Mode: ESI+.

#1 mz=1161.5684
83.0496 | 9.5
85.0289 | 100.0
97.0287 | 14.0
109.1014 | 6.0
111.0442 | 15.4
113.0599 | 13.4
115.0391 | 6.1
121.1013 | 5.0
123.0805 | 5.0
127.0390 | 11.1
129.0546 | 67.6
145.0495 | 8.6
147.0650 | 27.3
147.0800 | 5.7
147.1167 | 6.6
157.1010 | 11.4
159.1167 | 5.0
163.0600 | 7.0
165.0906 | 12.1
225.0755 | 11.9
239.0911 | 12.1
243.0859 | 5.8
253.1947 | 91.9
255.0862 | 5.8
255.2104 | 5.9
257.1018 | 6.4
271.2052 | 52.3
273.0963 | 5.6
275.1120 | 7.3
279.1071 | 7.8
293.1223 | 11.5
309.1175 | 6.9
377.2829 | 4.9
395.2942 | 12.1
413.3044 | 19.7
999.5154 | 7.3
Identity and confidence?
Composition C56H89O25+; not identified further. Class: Steroids and steroid derivatives. Estimated probability 0.98. Retention 296 s.
Assigned peaks: 999.5154: C50H79O20+; 413.3044: C27H41O3+; 395.2942: C27H39O2+; 377.2829: C27H37O+; 309.1175: C12H21O9+; 293.1223: C12H21O8+; 279.1071: C11H19O8+; 275.1120: C12H19O7+; 273.0963: C12H17O7+; 271.2052: C19H27O+; 257.1018: C12H17O6+; 255.2104: C19H27+; 255.0862: C12H15O6+; 253.1947: C19H25+; 243.0859: C11H15O6+; 239.0911: C12H15O5+; 225.0755: C11H13O5+; 165.0906: C10H13O2+; 163.0600: C6H11O5+; 159.1167: C12H15+; 157.1010: C12H13+; 147.1167: C11H15+; 147.0800: C10H11O+; 147.0650: C6H11O4+; 123.0805: C8H11O+; 121.1013: C9H13+; 115.0391: C5H7O3+; 113.0599: C6H9O2+; 111.0442: C6H7O2+; 109.1014: C8H13+; 97.0287: C5H5O2+; 85.0289: C4H5O2+; 83.0496: C5H7O+

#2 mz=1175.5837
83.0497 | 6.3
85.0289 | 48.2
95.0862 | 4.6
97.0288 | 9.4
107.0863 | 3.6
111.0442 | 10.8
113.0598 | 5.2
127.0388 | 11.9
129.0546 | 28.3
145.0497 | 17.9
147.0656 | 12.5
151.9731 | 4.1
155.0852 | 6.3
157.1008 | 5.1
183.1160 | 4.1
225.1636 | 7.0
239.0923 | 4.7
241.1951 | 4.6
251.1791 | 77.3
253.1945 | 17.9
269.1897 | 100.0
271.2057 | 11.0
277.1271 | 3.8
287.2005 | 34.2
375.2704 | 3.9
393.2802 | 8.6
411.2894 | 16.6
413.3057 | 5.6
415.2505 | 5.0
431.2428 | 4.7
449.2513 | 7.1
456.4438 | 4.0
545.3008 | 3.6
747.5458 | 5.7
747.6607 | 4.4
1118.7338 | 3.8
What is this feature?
Composition C57H91O25+; not identified further. Estimated probability 0.98. Retention 295 s.
Assigned peaks: 431.2428: C25H35O6+; 413.3057: C27H41O3+; 411.2894: C27H39O3+; 271.2057: C19H27O+; 253.1945: C19H25+; 241.1951: C18H25+; 239.0923: C12H15O5+; 225.1636: C17H21+; 183.1160: C14H15+; 157.1008: C12H13+; 155.0852: C12H11+; 147.0656: C6H11O4+; 113.0598: C6H9O2+; 111.0442: C6H7O2+; 97.0288: C5H5O2+; 95.0862: C7H11+; 85.0289: C4H5O2+; 83.0497: C5H7O+

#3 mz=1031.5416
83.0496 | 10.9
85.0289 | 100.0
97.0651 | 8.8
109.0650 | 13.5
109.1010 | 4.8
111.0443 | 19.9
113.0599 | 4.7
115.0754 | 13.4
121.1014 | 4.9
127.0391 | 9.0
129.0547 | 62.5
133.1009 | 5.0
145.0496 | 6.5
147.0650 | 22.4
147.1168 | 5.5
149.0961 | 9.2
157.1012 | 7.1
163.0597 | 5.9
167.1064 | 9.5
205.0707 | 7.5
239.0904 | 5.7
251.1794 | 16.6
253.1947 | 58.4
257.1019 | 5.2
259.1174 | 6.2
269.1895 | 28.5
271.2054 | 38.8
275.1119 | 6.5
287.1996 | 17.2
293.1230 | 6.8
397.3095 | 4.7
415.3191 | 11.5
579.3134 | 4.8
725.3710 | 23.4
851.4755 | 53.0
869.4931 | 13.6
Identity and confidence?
Composition C51H83O21+; not identified further. Class: Steroids and steroid derivatives. Estimated probability 1.00. Retention 295 s.
Assigned peaks: 397.3095: C27H41O2+; 293.1230: C12H21O8+; 275.1119: C12H19O7+; 271.2054: C19H27O+; 259.1174: C12H19O6+; 257.1019: C12H17O6+; 253.1947: C19H25+; 205.0707: C8H13O6+; 167.1064: C10H15O2+; 163.0597: C6H11O5+; 157.1012: C12H13+; 149.0961: C10H13O+; 147.1168: C11H15+; 147.0650: C6H11O4+; 133.1009: C10H13+; 121.1014: C9H13+; 115.0754: C6H11O2+; 113.0599: C6H9O2+; 111.0443: C6H7O2+; 109.1010: C8H13+; 109.0650: C7H9O+; 97.0651: C6H9O+; 85.0289: C4H5O2+; 83.0496: C5H7O+

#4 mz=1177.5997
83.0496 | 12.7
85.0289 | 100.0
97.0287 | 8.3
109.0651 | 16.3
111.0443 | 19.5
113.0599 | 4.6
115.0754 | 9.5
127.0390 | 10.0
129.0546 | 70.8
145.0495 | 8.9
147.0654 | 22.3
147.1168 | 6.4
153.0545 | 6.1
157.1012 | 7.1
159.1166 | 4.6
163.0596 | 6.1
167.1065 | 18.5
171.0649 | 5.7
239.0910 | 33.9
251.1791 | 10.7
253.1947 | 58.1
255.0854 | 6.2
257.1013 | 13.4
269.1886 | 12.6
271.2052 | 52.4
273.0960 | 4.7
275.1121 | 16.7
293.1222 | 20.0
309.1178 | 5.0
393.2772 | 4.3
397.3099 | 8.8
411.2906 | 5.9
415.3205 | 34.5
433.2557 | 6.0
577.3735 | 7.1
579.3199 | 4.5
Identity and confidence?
Composition C57H93O25+; not identified further. Estimated probability 1.00. Retention 292 s.
Assigned peaks: 415.3205: C27H43O3+; 411.2906: C27H39O3+; 397.3099: C27H41O2+; 309.1178: C12H21O9+; 293.1222: C12H21O8+; 275.1121: C12H19O7+; 273.0960: C12H17O7+; 271.2052: C19H27O+; 257.1013: C12H17O6+; 255.0854: C12H15O6+; 253.1947: C19H25+; 239.0910: C12H15O5+; 171.0649: C8H11O4+; 167.1065: C10H15O2+; 163.0596: C6H11O5+; 159.1166: C12H15+; 157.1012: C12H13+; 153.0545: C8H9O3+; 147.1168: C11H15+; 147.0654: C6H11O4+; 115.0754: C6H11O2+; 113.0599: C6H9O2+; 111.0443: C6H7O2+; 109.0651: C7H9O+; 97.0287: C5H5O2+; 85.0289: C4H5O2+; 83.0496: C5H7O+

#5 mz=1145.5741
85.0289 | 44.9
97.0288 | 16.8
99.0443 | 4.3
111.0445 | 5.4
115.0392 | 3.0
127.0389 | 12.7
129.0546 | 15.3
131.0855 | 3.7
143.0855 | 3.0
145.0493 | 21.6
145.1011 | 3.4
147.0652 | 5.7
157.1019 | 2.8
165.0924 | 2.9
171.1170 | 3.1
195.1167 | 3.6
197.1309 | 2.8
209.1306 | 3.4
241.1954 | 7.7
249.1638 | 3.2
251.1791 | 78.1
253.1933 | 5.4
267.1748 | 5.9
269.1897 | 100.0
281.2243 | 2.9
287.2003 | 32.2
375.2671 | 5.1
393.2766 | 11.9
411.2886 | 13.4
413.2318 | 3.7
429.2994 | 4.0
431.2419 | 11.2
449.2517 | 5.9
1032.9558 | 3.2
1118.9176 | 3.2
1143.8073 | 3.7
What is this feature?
Composition C56H89O24+; not identified further. Estimated probability 0.97. Retention 293 s.
Assigned peaks: 431.2419: C25H35O6+; 411.2886: C27H39O3+; 375.2671: C27H35O+; 267.1748: C19H23O+; 241.1954: C18H25+; 147.0652: C6H11O4+; 111.0445: C6H7O2+; 99.0443: C5H7O2+; 97.0288: C5H5O2+; 85.0289: C4H5O2+

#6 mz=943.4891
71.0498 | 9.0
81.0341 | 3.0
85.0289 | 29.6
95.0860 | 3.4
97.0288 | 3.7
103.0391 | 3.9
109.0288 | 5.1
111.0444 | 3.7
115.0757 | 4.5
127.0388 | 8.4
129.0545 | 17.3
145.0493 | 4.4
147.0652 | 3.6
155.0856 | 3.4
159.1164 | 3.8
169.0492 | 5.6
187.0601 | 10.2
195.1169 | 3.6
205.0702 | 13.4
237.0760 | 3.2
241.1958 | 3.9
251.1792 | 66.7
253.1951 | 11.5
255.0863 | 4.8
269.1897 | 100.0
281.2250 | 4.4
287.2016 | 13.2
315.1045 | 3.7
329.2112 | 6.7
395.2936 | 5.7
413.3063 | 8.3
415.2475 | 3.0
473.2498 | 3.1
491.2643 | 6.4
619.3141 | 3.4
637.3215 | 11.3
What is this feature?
Likely formula C47H74O19 ([M+H]+, ion C47H75O19+). Class: Steroids and steroid derivatives. Estimated probability 0.97. Retention 293 s.
Assigned peaks: 637.3215: C33H49O12+; 491.2643: C27H39O8+; 413.3063: C27H41O3+; 395.2936: C27H39O2+; 329.2112: C21H29O3+; 255.0863: C12H15O6+; 253.1951: C19H25+; 205.0702: C8H13O6+; 187.0601: C8H11O5+; 169.0492: C8H9O4+; 115.0757: C6H11O2+; 109.0288: C6H5O2+; 85.0289: C4H5O2+; 71.0498: C4H7O+

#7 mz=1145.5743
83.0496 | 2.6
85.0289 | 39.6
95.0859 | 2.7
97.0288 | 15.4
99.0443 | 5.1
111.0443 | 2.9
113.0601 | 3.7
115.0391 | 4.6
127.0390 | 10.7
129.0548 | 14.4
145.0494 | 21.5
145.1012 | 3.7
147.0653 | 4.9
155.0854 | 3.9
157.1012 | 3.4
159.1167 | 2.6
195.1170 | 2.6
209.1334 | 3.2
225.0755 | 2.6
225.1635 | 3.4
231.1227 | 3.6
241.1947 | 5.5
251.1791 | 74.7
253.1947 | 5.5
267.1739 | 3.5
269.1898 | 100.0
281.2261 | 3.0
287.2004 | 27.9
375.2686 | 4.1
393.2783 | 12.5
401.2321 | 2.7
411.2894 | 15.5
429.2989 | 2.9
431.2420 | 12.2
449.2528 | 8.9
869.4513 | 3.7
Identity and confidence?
Composition C56H89O24+; not identified further. Estimated probability 0.97. Retention 291 s.
Assigned peaks: 449.2528: C25H37O7+; 431.2420: C25H35O6+; 411.2894: C27H39O3+; 393.2783: C27H37O2+; 375.2686: C27H35O+; 253.1947: C19H25+; 241.1947: C18H25+; 147.0653: C6H11O4+; 115.0391: C5H7O3+; 99.0443: C5H7O2+; 97.0288: C5H5O2+; 85.0289: C4H5O2+

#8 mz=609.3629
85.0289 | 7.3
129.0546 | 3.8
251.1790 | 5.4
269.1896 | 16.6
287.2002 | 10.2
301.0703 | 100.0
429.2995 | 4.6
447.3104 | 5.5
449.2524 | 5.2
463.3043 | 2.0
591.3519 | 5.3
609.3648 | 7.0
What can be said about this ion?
Composition C33H53O10+; not identified further. Class: Steroids and steroid derivatives. Estimated probability 0.99. Retention 295 s.
Assigned peaks: 609.3648: precursor; 591.3519: C33H51O9+ (loss of H2O); 449.2524: C25H37O7+; 447.3104: C27H43O5+; 429.2995: C27H41O4+; 301.0703: C16H13O6+; 85.0289: C4H5O2+

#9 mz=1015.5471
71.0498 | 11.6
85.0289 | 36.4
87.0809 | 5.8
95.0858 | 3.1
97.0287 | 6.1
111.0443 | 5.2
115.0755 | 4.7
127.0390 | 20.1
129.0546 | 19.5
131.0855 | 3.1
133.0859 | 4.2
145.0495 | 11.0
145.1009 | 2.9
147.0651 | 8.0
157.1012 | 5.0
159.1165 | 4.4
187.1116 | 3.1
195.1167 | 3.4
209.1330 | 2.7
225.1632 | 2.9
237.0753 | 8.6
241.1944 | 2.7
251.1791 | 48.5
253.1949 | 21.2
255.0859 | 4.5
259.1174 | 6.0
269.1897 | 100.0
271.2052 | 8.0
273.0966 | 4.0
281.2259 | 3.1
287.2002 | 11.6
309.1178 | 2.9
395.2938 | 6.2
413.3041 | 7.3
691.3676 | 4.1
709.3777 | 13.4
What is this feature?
Composition C51H83O20+; not identified further. Class: Steroids and steroid derivatives. Estimated probability 1.00. Retention 296 s.
Assigned peaks: 709.3777: C37H57O13+; 691.3676: C37H55O12+; 413.3041: C27H41O3+; 395.2938: C27H39O2+; 271.2052: C19H27O+; 259.1174: C12H19O6+; 255.0859: C12H15O6+; 253.1949: C19H25+; 237.0753: C12H13O5+; 159.1165: C12H15+; 157.1012: C12H13+; 147.0651: C6H11O4+; 133.0859: C6H13O3+; 115.0755: C6H11O2+; 111.0443: C6H7O2+; 97.0287: C5H5O2+; 87.0809: C5H11O+; 85.0289: C4H5O2+; 71.0498: C4H7O+

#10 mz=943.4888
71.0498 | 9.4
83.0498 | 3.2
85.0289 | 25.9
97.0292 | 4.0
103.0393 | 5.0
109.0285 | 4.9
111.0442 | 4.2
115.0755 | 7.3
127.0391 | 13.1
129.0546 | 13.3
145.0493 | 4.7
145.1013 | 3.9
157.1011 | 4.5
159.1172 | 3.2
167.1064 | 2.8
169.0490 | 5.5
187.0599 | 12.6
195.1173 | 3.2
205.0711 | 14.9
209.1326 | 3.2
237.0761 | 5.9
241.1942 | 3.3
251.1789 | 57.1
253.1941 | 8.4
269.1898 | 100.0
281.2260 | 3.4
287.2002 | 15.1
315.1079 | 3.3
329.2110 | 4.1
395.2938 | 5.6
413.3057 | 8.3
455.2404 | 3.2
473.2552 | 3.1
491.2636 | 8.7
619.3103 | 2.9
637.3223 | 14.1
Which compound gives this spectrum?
Likely formula C47H74O19 ([M+H]+, ion C47H75O19+). Class: Steroids and steroid derivatives. Estimated probability 0.97. Retention 294 s.
Assigned peaks: 637.3223: C33H49O12+; 491.2636: C27H39O8+; 413.3057: C27H41O3+; 395.2938: C27H39O2+; 329.2110: C21H29O3+; 253.1941: C19H25+; 237.0761: C12H13O5+; 205.0711: C8H13O6+; 187.0599: C8H11O5+; 169.0490: C8H9O4+; 157.1011: C12H13+; 115.0755: C6H11O2+; 111.0442: C6H7O2+; 109.0285: C6H5O2+; 103.0393: C4H7O3+; 97.0292: C5H5O2+; 85.0289: C4H5O2+; 71.0498: C4H7O+

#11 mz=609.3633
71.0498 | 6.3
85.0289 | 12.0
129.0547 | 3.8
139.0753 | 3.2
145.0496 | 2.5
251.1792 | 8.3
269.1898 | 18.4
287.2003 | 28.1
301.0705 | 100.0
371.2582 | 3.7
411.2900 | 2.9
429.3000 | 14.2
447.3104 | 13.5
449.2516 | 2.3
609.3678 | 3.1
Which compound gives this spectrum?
Likely formula C33H52O10 ([M+H]+, ion C33H53O10+). Class: Steroids and steroid derivatives. Estimated probability 0.94. Retention 292 s.
Assigned peaks: 609.3678: precursor; 447.3104: C27H43O5+; 429.3000: C27H41O4+; 301.0705: C16H13O6+; 85.0289: C4H5O2+; 71.0498: C4H7O+

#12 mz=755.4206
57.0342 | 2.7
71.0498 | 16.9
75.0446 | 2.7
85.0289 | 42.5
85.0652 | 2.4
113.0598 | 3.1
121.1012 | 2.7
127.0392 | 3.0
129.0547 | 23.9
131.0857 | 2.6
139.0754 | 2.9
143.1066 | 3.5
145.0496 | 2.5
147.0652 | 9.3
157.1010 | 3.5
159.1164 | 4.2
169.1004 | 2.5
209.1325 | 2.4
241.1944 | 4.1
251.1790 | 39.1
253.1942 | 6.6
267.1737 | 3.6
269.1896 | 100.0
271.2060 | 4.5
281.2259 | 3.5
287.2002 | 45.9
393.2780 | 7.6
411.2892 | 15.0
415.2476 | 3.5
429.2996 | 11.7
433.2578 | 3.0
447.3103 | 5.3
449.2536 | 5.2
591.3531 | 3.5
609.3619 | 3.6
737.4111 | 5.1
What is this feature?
Likely formula C39H62O14 ([M+H]+, ion C39H63O14+). Class: Steroids and steroid derivatives. Estimated probability 0.99. Retention 296 s.
Assigned peaks: 737.4111: C39H61O13+ (loss of H2O); 449.2536: C25H37O7+; 447.3103: C27H43O5+; 429.2996: C27H41O4+; 411.2892: C27H39O3+; 393.2780: C27H37O2+; 271.2060: C19H27O+; 253.1942: C19H25+; 241.1944: C18H25+; 159.1164: C12H15+; 147.0652: C6H11O4+; 85.0289: C4H5O2+; 71.0498: C4H7O+

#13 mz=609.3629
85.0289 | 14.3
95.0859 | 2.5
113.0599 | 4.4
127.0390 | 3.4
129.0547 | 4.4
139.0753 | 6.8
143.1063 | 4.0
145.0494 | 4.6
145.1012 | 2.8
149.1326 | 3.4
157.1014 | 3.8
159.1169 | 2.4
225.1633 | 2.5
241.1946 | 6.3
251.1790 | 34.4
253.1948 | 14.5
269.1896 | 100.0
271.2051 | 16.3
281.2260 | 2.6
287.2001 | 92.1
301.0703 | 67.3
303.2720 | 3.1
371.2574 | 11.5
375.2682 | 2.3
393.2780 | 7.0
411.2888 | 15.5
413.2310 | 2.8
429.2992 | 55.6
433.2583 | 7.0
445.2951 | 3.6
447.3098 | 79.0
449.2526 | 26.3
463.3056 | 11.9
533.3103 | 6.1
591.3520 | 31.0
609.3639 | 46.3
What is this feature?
Composition C33H53O10+; not identified further. Class: Steroids and steroid derivatives. Estimated probability 0.99. Retention 296 s.
Assigned peaks: 609.3639: precursor; 591.3520: C33H51O9+ (loss of H2O); 533.3103: C30H45O8+ (loss of C3H8O2); 463.3056: C27H43O6+; 449.2526: C25H37O7+; 447.3098: C27H43O5+; 433.2583: C25H37O6+; 429.2992: C27H41O4+; 411.2888: C27H39O3+; 371.2574: C24H35O3+; 301.0703: C16H13O6+; 271.2051: C19H27O+; 253.1948: C19H25+; 241.1946: C18H25+; 139.0753: C8H11O2+; 113.0599: C6H9O2+; 85.0289: C4H5O2+

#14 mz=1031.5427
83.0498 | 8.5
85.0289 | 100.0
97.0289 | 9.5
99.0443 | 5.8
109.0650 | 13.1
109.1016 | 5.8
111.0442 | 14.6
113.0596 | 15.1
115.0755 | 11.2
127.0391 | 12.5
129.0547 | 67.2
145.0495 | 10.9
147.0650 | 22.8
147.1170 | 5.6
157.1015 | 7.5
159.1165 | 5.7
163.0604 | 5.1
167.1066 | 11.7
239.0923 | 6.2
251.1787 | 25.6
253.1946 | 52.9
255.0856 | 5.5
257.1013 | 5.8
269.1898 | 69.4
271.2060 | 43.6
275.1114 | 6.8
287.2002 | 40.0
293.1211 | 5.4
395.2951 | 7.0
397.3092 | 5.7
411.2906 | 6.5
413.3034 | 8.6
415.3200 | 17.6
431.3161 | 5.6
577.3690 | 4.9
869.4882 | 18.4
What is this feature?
Composition C51H83O21+; not identified further. Estimated probability 1.00. Retention 292 s.
Assigned peaks: 869.4882: C45H73O16+; 431.3161: C27H43O4+; 415.3200: C27H43O3+; 411.2906: C27H39O3+; 397.3092: C27H41O2+; 395.2951: C27H39O2+; 271.2060: C19H27O+; 257.1013: C12H17O6+; 255.0856: C12H15O6+; 253.1946: C19H25+; 239.0923: C12H15O5+; 167.1066: C10H15O2+; 163.0604: C6H11O5+; 159.1165: C12H15+; 157.1015: C12H13+; 147.1170: C11H15+; 147.0650: C6H11O4+; 115.0755: C6H11O2+; 113.0596: C6H9O2+; 111.0442: C6H7O2+; 109.1016: C8H13+; 109.0650: C7H9O+; 99.0443: C5H7O2+; 97.0289: C5H5O2+; 85.0289: C4H5O2+; 83.0498: C5H7O+

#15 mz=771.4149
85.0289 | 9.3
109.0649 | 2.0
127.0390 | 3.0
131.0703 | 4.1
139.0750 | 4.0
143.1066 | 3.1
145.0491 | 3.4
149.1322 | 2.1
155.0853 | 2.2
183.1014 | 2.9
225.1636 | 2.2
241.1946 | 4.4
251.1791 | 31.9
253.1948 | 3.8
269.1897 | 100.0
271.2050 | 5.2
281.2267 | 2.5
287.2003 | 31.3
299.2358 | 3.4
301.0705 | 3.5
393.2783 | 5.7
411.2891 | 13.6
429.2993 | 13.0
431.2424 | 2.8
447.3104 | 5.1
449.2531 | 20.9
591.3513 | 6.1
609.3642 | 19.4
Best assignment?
Likely formula C39H62O15 ([M+H]+, ion C39H63O15+). Class: Steroids and steroid derivatives. Estimated probability 0.93. Retention 295 s.
Chance of each structure for C39H62O15 [M+H]+: CC1C2C(CC3C4CC=C5CC(OC6OC(CO)C(O)C(O)C6O)CC(O)C5(C)C4CCC32C)OC12CCC(C)(COC1OC(CO)C(O)C(O)C1O)O2 (0.14); other (0.86)
Assigned peaks: 609.3642: C33H53O10+; 591.3513: C33H51O9+; 449.2531: C25H37O7+; 447.3104: C27H43O5+; 429.2993: C27H41O4+; 411.2891: C27H39O3+; 393.2783: C27H37O2+; 271.2050: C19H27O+; 241.1946: C18H25+; 131.0703: C6H11O3+; 85.0289: C4H5O2+

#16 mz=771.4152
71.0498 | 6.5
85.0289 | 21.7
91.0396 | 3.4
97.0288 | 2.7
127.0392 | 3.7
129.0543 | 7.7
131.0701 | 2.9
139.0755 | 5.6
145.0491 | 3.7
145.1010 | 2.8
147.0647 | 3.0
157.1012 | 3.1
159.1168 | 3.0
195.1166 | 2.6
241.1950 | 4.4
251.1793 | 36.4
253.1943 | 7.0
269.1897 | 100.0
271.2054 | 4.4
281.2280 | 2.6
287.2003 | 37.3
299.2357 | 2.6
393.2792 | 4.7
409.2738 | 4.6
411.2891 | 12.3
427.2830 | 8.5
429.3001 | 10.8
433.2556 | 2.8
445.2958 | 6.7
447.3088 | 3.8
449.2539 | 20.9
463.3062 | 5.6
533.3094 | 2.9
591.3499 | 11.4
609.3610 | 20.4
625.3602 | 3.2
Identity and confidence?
Likely formula C39H62O15 ([M+H]+, ion C39H63O15+). Class: Steroids and steroid derivatives. Estimated probability 0.92. Retention 296 s.
Chance of each structure for C39H62O15 [M+H]+: CC1C2C(CC3C4CC=C5CC(OC6OC(CO)C(O)C(O)C6O)CC(O)C5(C)C4CCC32C)OC12CCC(C)(COC1OC(CO)C(O)C(O)C1O)O2 (0.14); other (0.86)
Assigned peaks: 463.3062: C27H43O6+; 449.2539: C25H37O7+; 445.2958: C27H41O5+; 429.3001: C27H41O4+; 427.2830: C27H39O4+; 411.2891: C27H39O3+; 409.2738: C27H37O3+; 393.2792: C27H37O2+; 271.2054: C19H27O+; 253.1943: C19H25+; 241.1950: C18H25+; 139.0755: C8H11O2+; 85.0289: C4H5O2+; 71.0498: C4H7O+

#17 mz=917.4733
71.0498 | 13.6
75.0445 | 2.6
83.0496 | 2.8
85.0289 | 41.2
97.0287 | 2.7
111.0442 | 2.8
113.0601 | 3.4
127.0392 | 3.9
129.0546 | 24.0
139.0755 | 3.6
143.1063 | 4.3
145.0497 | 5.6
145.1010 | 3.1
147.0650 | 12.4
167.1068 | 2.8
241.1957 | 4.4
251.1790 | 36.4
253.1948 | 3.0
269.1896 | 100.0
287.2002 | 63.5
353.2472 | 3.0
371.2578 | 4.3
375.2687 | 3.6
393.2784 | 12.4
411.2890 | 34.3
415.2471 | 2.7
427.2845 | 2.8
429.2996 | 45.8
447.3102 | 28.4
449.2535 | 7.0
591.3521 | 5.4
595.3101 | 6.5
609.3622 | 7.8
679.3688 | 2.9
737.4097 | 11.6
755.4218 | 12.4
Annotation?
Likely formula C45H72O19 ([M+H]+, ion C45H73O19+). Class: Steroids and steroid derivatives. Estimated probability 0.92. Retention 296 s.
Assigned peaks: 755.4218: C39H63O14+; 737.4097: C39H61O13+; 609.3622: C33H53O10+; 595.3101: C31H47O11+; 591.3521: C33H51O9+; 449.2535: C25H37O7+; 447.3102: C27H43O5+; 429.2996: C27H41O4+; 411.2890: C27H39O3+; 393.2784: C27H37O2+; 371.2578: C24H35O3+; 241.1957: C18H25+; 147.0650: C6H11O4+; 143.1063: C8H15O2+; 85.0289: C4H5O2+; 71.0498: C4H7O+

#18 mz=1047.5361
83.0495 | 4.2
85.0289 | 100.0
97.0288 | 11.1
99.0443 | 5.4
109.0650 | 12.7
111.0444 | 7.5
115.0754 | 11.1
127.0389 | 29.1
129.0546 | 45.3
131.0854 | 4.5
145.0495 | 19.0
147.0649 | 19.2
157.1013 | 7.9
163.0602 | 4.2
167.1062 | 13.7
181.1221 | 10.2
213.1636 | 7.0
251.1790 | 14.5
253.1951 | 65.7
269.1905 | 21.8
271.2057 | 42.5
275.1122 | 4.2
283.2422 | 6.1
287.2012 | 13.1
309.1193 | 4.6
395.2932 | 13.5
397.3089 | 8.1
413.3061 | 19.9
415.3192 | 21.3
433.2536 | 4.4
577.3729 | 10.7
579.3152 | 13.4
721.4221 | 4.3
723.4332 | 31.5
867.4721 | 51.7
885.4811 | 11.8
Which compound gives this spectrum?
Composition C51H83O22+; not identified further. Class: Steroids and steroid derivatives. Estimated probability 1.00. Retention 295 s.
Assigned peaks: 867.4721: C45H71O16+; 723.4332: C39H63O12+; 721.4221: C32H65O17+; 579.3152: C31H47O10+; 577.3729: C33H53O8+; 433.2536: C32H33O+; 413.3061: C27H41O3+; 397.3089: C27H41O2+; 283.2422: C21H31+; 275.1122: C12H19O7+; 271.2057: C19H27O+; 253.1951: C19H25+; 213.1636: C16H21+; 181.1221: C11H17O2+; 167.1062: C10H15O2+; 163.0602: C6H11O5+; 157.1013: C12H13+; 147.0649: C6H11O4+; 131.0854: C10H11+; 115.0754: C6H11O2+; 111.0444: C6H7O2+; 109.0650: C7H9O+; 99.0443: C5H7O2+; 97.0288: C5H5O2+; 85.0289: C4H5O2+; 83.0495: C5H7O+

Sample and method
Organism: Arisaema triphyllum
Acquired on: Orbitrap Fusion
Setting: botanical garden, adult live plants
Material: flower
Data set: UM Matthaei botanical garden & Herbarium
Tags: Plant peptides
